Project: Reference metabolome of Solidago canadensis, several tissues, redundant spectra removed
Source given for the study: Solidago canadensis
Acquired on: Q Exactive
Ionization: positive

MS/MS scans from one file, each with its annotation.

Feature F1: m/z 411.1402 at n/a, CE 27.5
mz 69.0343 abund 112 <C4H5O+>
mz 71.0500 abund 68 <C4H7O+>
mz 81.0342 abund 87 <C5H5O+>
mz 99.0446 abund 43 <C5H7O2+>
mz 145.0761 abund 60 <C9H9N2+>
mz 173.0712 abund 119 <C10H9N2O+>
mz 191.0816 abund 999 <C10H11N2O2+>
mz 307.1289 abund 450 <C15H19N2O5+>
mz 322.1406 abund 48
mz 325.1393 abund 63 <C15H21N2O6+ (loss of C3H2O3)>
-> Ion C18H23N2O9+, likely [M+H]+ of C18H22N2O9; structure open.
Possible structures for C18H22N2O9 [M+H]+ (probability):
- 0.19 Cc1cc2[nH]c(=O)c(=O)n(CC(O)C(O)C(O)COC(=O)CC(=O)O)c2cc1C (in silico)
- 0.81 something else

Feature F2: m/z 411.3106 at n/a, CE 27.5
mz 67.0550 abund 310 <C5H7+>
mz 81.0706 abund 859 <C6H9+>
mz 91.0548 abund 318 <C7H7+>
mz 93.0705 abund 318 <C7H9+>
mz 95.0861 abund 999 <C7H11+>
mz 105.0703 abund 358 <C8H9+>
mz 119.0859 abund 490 <C9H11+>
mz 133.1014 abund 368 <C10H13+>
mz 161.1326 abund 887 <C12H17+>
mz 179.1433 abund 715 <C12H19O+>
-> Ion C24H43O5+, likely [M+H]+ of C24H42O5; structure open.

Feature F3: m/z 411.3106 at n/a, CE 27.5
mz 67.0551 abund 327 <C5H7+>
mz 81.0706 abund 833 <C6H9+>
mz 91.0548 abund 257 <C7H7+>
mz 93.0705 abund 276 <C7H9+>
mz 95.0861 abund 942 <C7H11+>
mz 105.0704 abund 402 <C8H9+>
mz 119.0858 abund 445 <C9H11+>
mz 133.1013 abund 316 <C10H13+>
mz 161.1326 abund 999 <C12H17+>
mz 179.1431 abund 759 <C12H19O+>
-> Ion C24H43O5+, likely [M+H]+ of C24H42O5; structure open.

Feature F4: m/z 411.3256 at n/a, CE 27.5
mz 81.0705 abund 374 <C6H9+>
mz 95.0861 abund 695 <C7H11+>
mz 105.0703 abund 370 <C8H9+>
mz 107.0859 abund 513 <C8H11+>
mz 119.0858 abund 467 <C9H11+>
mz 121.1014 abund 367 <C9H13+>
mz 137.0598 abund 560 <C8H9O2+>
mz 163.1482 abund 373 <C12H19+>
mz 203.1796 abund 405 <C15H23+>
mz 411.3257 abund 999 <C28H43O2+ (precursor)>
-> Composition C28H43O2+; not identified further.
Possible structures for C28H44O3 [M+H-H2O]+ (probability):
- 0.22 Ergosterol peroxide, CC(C)C(C)C=CC(C)C1CCC2C1(C)CCC1C23C=CC2(CC(O)CCC12C)OO3
- 0.78 something else

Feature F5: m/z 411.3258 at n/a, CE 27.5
mz 81.0706 abund 419 <C6H9+>
mz 95.0861 abund 740 <C7H11+>
mz 105.0703 abund 399 <C8H9+>
mz 107.0859 abund 571 <C8H11+>
mz 109.1016 abund 414 <C8H13+>
mz 119.0858 abund 501 <C9H11+>
mz 137.0598 abund 551 <C8H9O2+>
mz 149.1325 abund 454 <C11H17+>
mz 163.1482 abund 450 <C12H19+>
mz 411.3257 abund 999 <C28H43O2+ (precursor)>
-> Composition C28H43O2+; not identified further.
Possible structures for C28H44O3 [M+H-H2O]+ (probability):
- 0.22 Ergosterol peroxide, CC(C)C(C)C=CC(C)C1CCC2C1(C)CCC1C23C=CC2(CC(O)CCC12C)OO3
- 0.78 something else

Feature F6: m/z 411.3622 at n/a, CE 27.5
mz 95.0860 abund 139 <C7H11+>
mz 107.0859 abund 170 <C8H11+>
mz 145.1012 abund 183 <C11H13+>
mz 159.1171 abund 164 <C12H15+>
mz 187.1480 abund 168 <C14H19+>
mz 199.1484 abund 125 <C15H19+>
mz 295.2422 abund 176 <C22H31+>
mz 313.2527 abund 251 <C22H33O+ (loss of C7H14)>
mz 393.3529 abund 137 <C29H45+ (loss of H2O)>
mz 411.3622 abund 999 <C29H47O+ (precursor)>
-> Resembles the [M+H]+ spectrum of Ergosterol (CC(C)C(C)C=CC(C)C1CCC2C3=CC=C4CC(O)CCC4(C)C3CCC21C, m/z 397.3465); the precursor differs by +CH2. Likely C29H46O, observed as [M+H]+. Reads as one more CH2 (methylated form or homolog). Treat the relationship as a lead only.

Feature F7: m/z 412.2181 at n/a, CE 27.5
mz 57.0343 abund 170 <C3H5O+>
mz 69.0343 abund 324 <C4H5O+>
mz 73.0292 abund 775 <C3H5O2+>
mz 85.0291 abund 999 <C4H5O2+>
mz 97.0290 abund 601 <C5H5O2+>
mz 115.0394 abund 300 <C5H7O3+>
mz 127.0392 abund 330 <C6H7O3+>
mz 133.0497 abund 356 <C5H9O4+>
mz 145.0497 abund 524 <C6H9O4+>
mz 163.0603 abund 244 <C6H11O5+>
-> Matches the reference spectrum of 3-Hexenylvicianoside. Formula C17H30O10, ion [M+NH4]+, structure CCC=CCCOC1OC(COC2OCC(O)C(O)C2O)C(O)C(O)C1O. A positional isomer or stereoisomer could give the same spectrum.

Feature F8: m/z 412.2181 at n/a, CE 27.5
mz 57.0343 abund 170 <C3H5O+>
mz 69.0343 abund 324 <C4H5O+>
mz 73.0292 abund 775 <C3H5O2+>
mz 85.0291 abund 999 <C4H5O2+>
mz 97.0290 abund 601 <C5H5O2+>
mz 115.0394 abund 300 <C5H7O3+>
mz 127.0392 abund 330 <C6H7O3+>
mz 133.0497 abund 356 <C5H9O4+>
mz 145.0497 abund 524 <C6H9O4+>
mz 163.0603 abund 244 <C6H11O5+>
-> [M+NH4]+ of 3-Hexenylvicianoside (C17H30O10); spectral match. O1C(COC2OCC(O)C(O)C2O)C(O)C(O)C(O)C1OCCC=CCC No standard was run, so an isomer is possible. Belongs to Lipids and lipid-like molecules / Fatty Acyls.

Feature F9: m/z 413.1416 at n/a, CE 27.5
mz 70.0659 abund 38
mz 93.0705 abund 108
mz 107.0859 abund 66
mz 120.0658 abund 88 <C4H10NO3+>
mz 135.1169 abund 129
mz 136.0618 abund 999 <C5H6N5+>
mz 153.1274 abund 71
mz 162.0411 abund 654 <C6H4N5O+>
mz 233.0934 abund 30
mz 281.0993 abund 660
-> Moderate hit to N6-Threonylcarbamoyladenosine, C1(CO)OC(n2cnc3c(NC(=O)NC(C(=O)O)C(C)O)ncnc32)C(O)C1O; C15H20N6O8 as [M+H]+. The formula is firmer than the structure.

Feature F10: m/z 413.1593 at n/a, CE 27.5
mz 79.0550 abund 148 <C6H7+>
mz 107.0495 abund 224 <C7H7O+>
mz 167.0704 abund 999 <C9H11O3+>
mz 191.0703 abund 365 <C11H11O3+>
mz 199.0754 abund 322 <C13H11O2+>
mz 233.0961 abund 239 <C17H13O+>
mz 261.0910 abund 276 <C18H13O2+>
mz 289.0860 abund 406
mz 321.1121 abund 729 <C20H17O4+ (loss of C3H8O3)>
mz 353.1386 abund 313 <C21H21O5+ (loss of C2H4O2)>
-> Composition C23H25O7+; not identified further.

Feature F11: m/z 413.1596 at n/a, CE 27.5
mz 107.0496 abund 247 <C7H7O+>
mz 167.0705 abund 999 <C9H11O3+>
mz 191.0704 abund 361 <C11H11O3+>
mz 199.0753 abund 316 <C13H11O2+>
mz 233.0965 abund 190 <C17H13O+>
mz 261.0912 abund 230 <C18H13O2+>
mz 289.0860 abund 343
mz 293.1177 abund 116 <C19H17O3+>
mz 321.1123 abund 696 <C20H17O4+ (loss of C3H8O3)>
mz 353.1382 abund 190 <C21H21O5+ (loss of C2H4O2)>
-> Composition C23H25O7+; not identified further.

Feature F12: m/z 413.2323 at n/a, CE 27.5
mz 81.0706 abund 681 <C6H9+>
mz 95.0861 abund 820 <C7H11+>
mz 105.0703 abund 768 <C8H9+>
mz 107.0861 abund 664 <C8H11+>
mz 147.1169 abund 999 <C11H15+>
mz 193.0496 abund 807 <C10H9O4+>
mz 203.0706 abund 657 <C12H11O3+>
mz 203.1797 abund 679 <C15H23+>
mz 395.2217 abund 926 <C25H31O4+ (loss of H2O)>
mz 413.2314 abund 956 <C25H33O5+ (precursor)>
-> Composition C25H33O5+; not identified further.
